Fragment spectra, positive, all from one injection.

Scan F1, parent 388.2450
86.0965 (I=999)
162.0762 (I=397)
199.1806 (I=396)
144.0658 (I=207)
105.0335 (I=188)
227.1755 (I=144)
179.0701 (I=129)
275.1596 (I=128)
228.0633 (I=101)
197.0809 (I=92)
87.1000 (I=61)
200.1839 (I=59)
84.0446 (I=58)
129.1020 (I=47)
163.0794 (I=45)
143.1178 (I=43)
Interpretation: C18H34N3O6+; most likely C18H33N3O6 as [M+H]+. No structure assigned. Estimated probability 0.96. Eluted at 130 s.

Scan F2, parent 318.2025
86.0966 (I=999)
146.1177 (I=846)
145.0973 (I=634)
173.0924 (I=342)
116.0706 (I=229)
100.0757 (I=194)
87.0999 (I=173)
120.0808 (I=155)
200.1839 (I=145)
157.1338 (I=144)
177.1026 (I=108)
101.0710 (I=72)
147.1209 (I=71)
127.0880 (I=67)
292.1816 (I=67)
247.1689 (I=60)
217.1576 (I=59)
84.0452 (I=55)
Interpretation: C14H28N3O5+; most likely C14H27N3O5 as [M+H]+. No structure assigned. Likely class: Polypeptides. Estimated probability 0.96. Eluted at 123 s.

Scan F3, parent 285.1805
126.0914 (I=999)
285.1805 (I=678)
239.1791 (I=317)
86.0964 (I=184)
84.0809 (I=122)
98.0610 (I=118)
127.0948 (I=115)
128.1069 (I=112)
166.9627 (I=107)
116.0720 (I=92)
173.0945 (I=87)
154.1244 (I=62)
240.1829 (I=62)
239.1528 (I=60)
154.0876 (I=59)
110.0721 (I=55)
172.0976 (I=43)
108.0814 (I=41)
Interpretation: Fragment formulas: 172.0976 C8H14NO3+, 128.1069 C7H14NO+, 126.0914 C7H12NO+, 98.0610 C5H8NO+, 86.0964 C5H12N+, 84.0809 C5H10N+. C14H25N2O4+; most likely C14H24N2O4 as [M+H]+. No structure assigned. Likely class: Carboxylic acids and derivatives. Estimated probability 0.94. Eluted at 51 s.

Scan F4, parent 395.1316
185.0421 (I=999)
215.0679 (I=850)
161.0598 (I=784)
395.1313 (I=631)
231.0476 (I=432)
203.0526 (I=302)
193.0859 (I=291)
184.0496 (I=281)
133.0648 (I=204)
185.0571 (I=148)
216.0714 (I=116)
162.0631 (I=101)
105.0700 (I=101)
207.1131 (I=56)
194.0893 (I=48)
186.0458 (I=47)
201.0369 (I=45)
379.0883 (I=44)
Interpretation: Fragments: 231.0476 C7H12NaO7+, 215.0679 C11H12NaO3+, 203.0526 C6H12NaO6+, 193.0859 C11H13O3+, 185.0421 C6H10NaO5+, 161.0598 C10H9O2+. C17H24NaO9+; most likely C17H24O9 as [M+Na]+. No structure assigned. Estimated probability 1.00. Eluted at 119 s.
Possible structures for C17H24O9 [M+Na]+ (probability): Isosyringin, COc1cc(C=CCOC2OC(CO)C(O)C(O)C2O)cc(OC)c1O, p=44% | Syringin, COc1cc(C=CCO)cc(OC)c1OC1OC(CO)C(O)C(O)C1O, p=5% | other, p=51%

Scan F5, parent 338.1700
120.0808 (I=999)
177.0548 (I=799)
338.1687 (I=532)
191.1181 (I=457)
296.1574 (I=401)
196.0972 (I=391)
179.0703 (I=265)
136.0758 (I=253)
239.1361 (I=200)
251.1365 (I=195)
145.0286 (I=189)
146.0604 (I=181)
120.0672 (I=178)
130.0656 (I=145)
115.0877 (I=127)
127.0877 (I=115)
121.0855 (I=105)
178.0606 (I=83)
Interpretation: C16H24N3O5+; most likely C16H23N3O5 as [M+H]+. No structure assigned. Likely class: Polypeptides. Estimated probability 0.97. Eluted at 102 s.
Possible structures for C16H23N3O5 [M+H]+ (probability): Ala-Phe-Thr, CC(N)C(=O)NC(Cc1ccccc1)C(=O)NC(C(=O)O)C(C)O, p=8% | COC(=O)C(Cc1ccc(O)cc1)NC(=O)C(C)NC(=O)C(C)N (in silico), p=5% | Phe-Ala-Thr, CC(NC(=O)C(N)Cc1ccccc1)C(=O)NC(C(=O)O)C(C)O, p=3% | other, p=84%

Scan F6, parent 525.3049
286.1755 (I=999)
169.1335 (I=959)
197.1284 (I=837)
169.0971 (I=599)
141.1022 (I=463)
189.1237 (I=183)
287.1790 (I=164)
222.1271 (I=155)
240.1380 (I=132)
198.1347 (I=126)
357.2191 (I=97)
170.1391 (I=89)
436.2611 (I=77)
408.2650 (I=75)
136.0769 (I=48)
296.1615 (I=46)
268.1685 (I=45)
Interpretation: Not annotated. Eluted at 101 s.

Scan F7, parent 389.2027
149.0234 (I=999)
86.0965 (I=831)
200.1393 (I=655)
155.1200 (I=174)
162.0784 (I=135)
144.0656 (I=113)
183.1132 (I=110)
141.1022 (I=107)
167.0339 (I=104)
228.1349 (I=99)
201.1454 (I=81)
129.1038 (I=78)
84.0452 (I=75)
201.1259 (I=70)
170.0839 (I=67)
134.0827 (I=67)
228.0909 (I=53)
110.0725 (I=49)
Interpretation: C16H29N4O7+; most likely C16H28N4O7 as [M+H]+. No structure assigned. Estimated probability 0.97. Eluted at 97 s.

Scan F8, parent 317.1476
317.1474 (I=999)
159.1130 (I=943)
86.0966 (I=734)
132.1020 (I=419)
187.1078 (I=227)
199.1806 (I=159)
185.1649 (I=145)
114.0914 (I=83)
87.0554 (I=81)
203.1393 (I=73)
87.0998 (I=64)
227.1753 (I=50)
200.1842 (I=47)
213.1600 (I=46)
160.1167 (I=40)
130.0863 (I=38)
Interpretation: C15H22N2NaO4+; most likely C15H22N2O4 as [M+Na]+. No structure assigned. Likely class: Carboxylic acids and derivatives. Another ion of the same compound would help confirm this. Estimated probability 0.91. Eluted at 116 s.

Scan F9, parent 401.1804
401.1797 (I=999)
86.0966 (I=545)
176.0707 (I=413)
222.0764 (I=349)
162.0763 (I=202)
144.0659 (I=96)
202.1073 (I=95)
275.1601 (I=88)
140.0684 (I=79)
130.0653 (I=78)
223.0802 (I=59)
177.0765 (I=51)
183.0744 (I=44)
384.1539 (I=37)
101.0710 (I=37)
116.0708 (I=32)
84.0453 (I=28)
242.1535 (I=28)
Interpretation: C18H26N4NaO5+; most likely C18H26N4O5 as [M+Na]+. No structure assigned. Another ion of the same compound would help confirm this. Estimated probability 0.92. Eluted at 106 s.

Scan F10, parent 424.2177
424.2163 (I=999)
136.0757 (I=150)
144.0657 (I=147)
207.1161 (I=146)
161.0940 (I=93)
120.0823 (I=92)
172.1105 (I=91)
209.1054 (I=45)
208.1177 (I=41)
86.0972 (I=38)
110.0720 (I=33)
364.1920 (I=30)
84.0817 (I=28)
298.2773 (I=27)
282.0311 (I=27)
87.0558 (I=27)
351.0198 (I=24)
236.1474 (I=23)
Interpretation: C17H31N5NaO6+; most likely C17H31N5O6 as [M+Na]+. No structure assigned. Likely class: Polypeptides. Another ion of the same compound would help confirm this. Estimated probability 0.90. Eluted at 84 s.

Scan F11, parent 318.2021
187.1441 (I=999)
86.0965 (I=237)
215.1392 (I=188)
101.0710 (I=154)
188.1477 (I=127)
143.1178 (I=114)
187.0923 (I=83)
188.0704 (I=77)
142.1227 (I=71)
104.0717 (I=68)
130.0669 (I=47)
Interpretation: C14H28N3O5+; most likely C14H27N3O5 as [M+H]+. No structure assigned. Estimated probability 0.99. Eluted at 95 s.

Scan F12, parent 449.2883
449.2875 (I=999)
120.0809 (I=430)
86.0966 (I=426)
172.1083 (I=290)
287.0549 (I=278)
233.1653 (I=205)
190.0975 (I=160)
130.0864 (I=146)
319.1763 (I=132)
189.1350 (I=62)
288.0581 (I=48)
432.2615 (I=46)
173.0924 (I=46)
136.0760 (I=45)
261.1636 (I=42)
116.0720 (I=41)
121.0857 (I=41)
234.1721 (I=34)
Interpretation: C22H37N6O4+; most likely C22H36N6O4 as [M+H]+. No structure assigned. Likely class: Polypeptides. Estimated probability 0.99. Eluted at 112 s.

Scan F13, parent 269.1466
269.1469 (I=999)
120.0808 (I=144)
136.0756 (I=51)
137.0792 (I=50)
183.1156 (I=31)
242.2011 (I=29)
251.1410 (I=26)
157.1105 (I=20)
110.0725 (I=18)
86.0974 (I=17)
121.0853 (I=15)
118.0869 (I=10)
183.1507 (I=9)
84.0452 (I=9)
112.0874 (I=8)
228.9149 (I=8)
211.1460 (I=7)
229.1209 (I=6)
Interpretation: C11H22N2NaO4+; most likely C11H22N2O4 as [M+Na]+. No structure assigned. Likely class: Carboxylic acids and derivatives. Another ion of the same compound would help confirm this. Estimated probability 0.93. Eluted at 55 s.

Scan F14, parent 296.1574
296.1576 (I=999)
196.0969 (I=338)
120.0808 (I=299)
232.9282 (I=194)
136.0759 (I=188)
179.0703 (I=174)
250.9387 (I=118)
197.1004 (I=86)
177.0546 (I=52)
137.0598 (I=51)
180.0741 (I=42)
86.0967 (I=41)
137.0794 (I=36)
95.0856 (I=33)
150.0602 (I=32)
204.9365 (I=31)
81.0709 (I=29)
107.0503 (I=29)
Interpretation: C12H23N3NaO4+; most likely C12H23N3O4 as [M+Na]+. No structure assigned. Likely class: Carboxylic acids and derivatives. Another ion of the same compound would help confirm this. Estimated probability 0.92. Eluted at 113 s.

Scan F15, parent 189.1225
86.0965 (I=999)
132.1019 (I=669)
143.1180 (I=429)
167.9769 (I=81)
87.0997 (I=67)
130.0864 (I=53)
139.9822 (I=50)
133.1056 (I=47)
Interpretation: Fragments: 132.1019 C6H14NO2+, 86.0965 C5H12N+. Ion formula C8H17N2O3+; adduct and structure open. Likely class: Carboxylic acids and derivatives. Estimated probability 1.00. Eluted at 39 s.

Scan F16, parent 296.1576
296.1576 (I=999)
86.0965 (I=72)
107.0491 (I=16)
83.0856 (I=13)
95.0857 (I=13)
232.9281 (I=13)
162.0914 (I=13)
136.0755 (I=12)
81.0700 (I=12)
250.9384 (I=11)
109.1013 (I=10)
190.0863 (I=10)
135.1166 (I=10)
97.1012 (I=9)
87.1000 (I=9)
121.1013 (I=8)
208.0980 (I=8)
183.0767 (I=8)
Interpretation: C12H23N3NaO4+; most likely C12H23N3O4 as [M+Na]+. No structure assigned. Likely class: Carboxylic acids and derivatives. Another ion of the same compound would help confirm this. Estimated probability 0.93. Eluted at 47 s.

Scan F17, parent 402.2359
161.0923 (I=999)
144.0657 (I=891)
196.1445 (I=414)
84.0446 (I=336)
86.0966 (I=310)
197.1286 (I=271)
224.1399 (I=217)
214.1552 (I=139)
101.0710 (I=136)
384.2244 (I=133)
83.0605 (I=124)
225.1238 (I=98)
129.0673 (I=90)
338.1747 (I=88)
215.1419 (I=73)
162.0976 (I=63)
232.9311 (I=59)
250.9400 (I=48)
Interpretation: C17H32N5O6+; most likely C17H31N5O6 as [M+H]+. No structure assigned. Likely class: Polypeptides. Estimated probability 0.99. Eluted at 80 s.
Possible structures for C17H31N5O6 [M+H]+ (probability): COC(=O)C(CCC(N)=O)NC(=O)C(CC(C)C)NC(=O)C(N)CCC(N)=O (in silico), p=19% | other, p=81%

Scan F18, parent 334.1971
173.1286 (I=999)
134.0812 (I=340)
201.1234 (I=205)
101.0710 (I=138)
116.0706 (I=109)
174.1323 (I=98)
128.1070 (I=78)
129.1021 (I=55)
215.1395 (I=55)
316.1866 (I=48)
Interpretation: Assigned ions: 201.1234 C9H17N2O3+, 173.1286 C8H17N2O2+, 134.0812 C5H12NO3+. C14H28N3O6+; most likely C14H27N3O6 as [M+H]+. No structure assigned. Estimated probability 1.00. Eluted at 40 s.

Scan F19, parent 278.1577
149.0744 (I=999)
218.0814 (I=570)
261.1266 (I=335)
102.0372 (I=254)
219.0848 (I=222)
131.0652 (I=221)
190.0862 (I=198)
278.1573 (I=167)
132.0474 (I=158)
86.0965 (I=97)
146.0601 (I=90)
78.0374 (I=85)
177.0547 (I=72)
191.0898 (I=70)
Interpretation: Unassigned. Eluted at 88 s.

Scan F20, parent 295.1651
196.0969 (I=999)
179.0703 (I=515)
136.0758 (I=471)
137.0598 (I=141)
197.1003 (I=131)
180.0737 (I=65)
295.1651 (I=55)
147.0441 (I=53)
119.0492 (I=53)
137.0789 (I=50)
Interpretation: Assigned ions: 196.0969 C10H14NO3+, 179.0703 C10H11O3+, 136.0758 C8H10NO+. C15H23N2O4+; most likely C15H22N2O4 as [M+H]+. No structure assigned. Likely class: Carboxylic acids and derivatives. Estimated probability 0.97. Eluted at 114 s.
Possible structures for C15H22N2O4 [M+H]+ (probability): COC(=O)C(Cc1ccc(O)cc1)NC(=O)C(N)C(C)C, p=18% | other, p=82%

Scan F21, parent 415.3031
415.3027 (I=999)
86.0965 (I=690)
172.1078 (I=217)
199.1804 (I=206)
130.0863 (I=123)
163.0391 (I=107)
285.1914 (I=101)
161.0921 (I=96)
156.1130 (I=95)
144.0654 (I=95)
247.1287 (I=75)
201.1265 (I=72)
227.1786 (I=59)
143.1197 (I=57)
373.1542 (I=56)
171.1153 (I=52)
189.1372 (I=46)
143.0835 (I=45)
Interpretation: C19H39N6O4+; most likely C19H38N6O4 as [M+H]+. No structure assigned. Likely class: Polypeptides. Estimated probability 0.96. Eluted at 95 s.

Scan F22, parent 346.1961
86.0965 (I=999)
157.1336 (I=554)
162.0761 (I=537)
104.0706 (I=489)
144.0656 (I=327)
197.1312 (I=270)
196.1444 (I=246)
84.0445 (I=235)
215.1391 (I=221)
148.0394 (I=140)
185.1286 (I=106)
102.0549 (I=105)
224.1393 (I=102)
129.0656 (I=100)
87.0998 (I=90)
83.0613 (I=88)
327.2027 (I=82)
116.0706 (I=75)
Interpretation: C15H28N3O6+; most likely C15H27N3O6 as [M+H]+. No structure assigned. Estimated probability 0.91. Eluted at 98 s.

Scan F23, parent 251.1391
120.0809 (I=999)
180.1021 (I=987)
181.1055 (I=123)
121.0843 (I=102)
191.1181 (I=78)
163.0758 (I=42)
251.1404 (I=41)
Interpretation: Main product ions: 191.1181 C11H15N2O+, 180.1021 C10H14NO2+, 163.0758 C10H11O2+, 120.0809 C8H10N+. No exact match. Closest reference: Ala-phe, CC(N)C(=O)NC(Cc1ccccc1)C(=O)O ([M+H]+ 237.1234), shifted by +14.0157 (+CH2). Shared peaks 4, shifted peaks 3. That gives C13H18N2O3 ([M+H]+). The link is tentative. Eluted at 122 s.

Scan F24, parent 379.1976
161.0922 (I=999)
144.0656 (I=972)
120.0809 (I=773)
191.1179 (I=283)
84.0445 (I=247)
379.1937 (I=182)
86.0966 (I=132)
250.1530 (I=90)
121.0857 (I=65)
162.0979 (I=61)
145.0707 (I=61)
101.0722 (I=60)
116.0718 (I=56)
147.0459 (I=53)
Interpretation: Peaks explained: 191.1179 C11H15N2O+, 161.0922 C6H13N2O3+, 144.0656 C6H10NO3+, 120.0809 C8H10N+. C18H27N4O5+; most likely C18H26N4O5 as [M+H]+. No structure assigned. Estimated probability 1.00. Eluted at 107 s.
Possible structures for C18H26N4O5 [M+H]+ (probability): COC(=O)C(CCC(N)=O)NC(=O)C(Cc1ccccc1)NC(=O)C(C)N (in silico), p=14% | other, p=86%

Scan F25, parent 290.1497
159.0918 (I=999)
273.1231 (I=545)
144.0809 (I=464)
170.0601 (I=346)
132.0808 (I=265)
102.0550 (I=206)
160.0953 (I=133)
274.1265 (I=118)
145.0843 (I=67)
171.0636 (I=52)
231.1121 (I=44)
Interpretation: C15H20N3O3+; most likely C15H19N3O3 as [M+H]+. No structure assigned. Likely class: Carboxylic acids and derivatives. Estimated probability 0.99. Eluted at 129 s.
Possible structures for C15H19N3O3 [M+H]+ (probability): CC(C)(NC(=O)C(N)Cc1c[nH]c2ccccc12)C(=O)O, p=21% | COC(=O)C(C)NC(=O)C(N)Cc1c[nH]c2ccccc12, p=7% | other, p=72%

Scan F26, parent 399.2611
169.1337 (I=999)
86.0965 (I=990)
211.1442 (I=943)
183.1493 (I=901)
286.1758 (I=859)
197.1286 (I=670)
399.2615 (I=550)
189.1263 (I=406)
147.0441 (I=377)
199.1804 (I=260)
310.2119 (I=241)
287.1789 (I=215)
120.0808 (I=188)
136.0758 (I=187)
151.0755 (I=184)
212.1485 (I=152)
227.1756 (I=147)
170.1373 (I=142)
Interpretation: C19H35N4O5+; most likely C19H34N4O5 as [M+H]+. No structure assigned. Likely class: Polypeptides. Estimated probability 0.99. Eluted at 126 s.
Possible structures for C19H34N4O5 [M+H]+ (probability): CCC(C)C(N)C(=O)N1CCCC1C(=O)NC(C(=O)NC(C)C(=O)O)C(C)C (in silico), p=7% | CC(C)CC(N)C(=O)N1CCCC1C(=O)NC(C(=O)NC(C)C(=O)O)C(C)C (in silico), p=6% | other, p=87%

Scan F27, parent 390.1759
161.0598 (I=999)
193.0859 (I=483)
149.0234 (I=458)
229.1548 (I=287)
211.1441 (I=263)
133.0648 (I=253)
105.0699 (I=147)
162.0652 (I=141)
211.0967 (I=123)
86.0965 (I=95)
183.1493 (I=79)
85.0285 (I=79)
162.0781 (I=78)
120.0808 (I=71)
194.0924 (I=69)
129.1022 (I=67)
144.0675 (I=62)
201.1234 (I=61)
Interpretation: Main product ions: 211.0967 C11H15O4+, 193.0859 C11H13O3+, 161.0598 C10H9O2+, 149.0234 C8H5O3+, 133.0648 C9H9O+, 105.0699 C8H9+. Ion formula C17H28NO9+; adduct and structure open. Estimated probability 1.00. Eluted at 103 s.

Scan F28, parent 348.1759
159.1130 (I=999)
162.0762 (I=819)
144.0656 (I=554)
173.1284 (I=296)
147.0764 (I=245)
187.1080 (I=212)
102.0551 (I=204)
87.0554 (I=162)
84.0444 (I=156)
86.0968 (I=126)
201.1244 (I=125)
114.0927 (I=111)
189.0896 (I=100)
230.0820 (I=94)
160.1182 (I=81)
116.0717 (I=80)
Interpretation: C14H26N3O7+; most likely C14H25N3O7 as [M+H]+. No structure assigned. Estimated probability 0.98. Eluted at 47 s.

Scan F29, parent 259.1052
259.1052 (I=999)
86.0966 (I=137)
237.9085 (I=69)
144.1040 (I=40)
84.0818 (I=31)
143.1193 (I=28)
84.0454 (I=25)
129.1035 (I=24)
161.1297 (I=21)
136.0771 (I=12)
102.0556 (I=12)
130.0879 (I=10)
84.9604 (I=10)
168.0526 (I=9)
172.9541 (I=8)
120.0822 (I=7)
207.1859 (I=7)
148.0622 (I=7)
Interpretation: C12H16N2NaO3+; most likely C12H16N2O3 as [M+Na]+. No structure assigned. Likely class: Carboxylic acids and derivatives. Another ion of the same compound would help confirm this. Estimated probability 0.91. Eluted at 84 s.

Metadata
Source: Zea mays with Bacillus subtilis
MS platform: Q-Exactive
Preparation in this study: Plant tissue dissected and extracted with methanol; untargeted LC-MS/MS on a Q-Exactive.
Extract: methanol
Treatment: Bacillus subtilis inoculation
Material: corn plant tissue
Dataset: Corn-Bacillus Interaction V
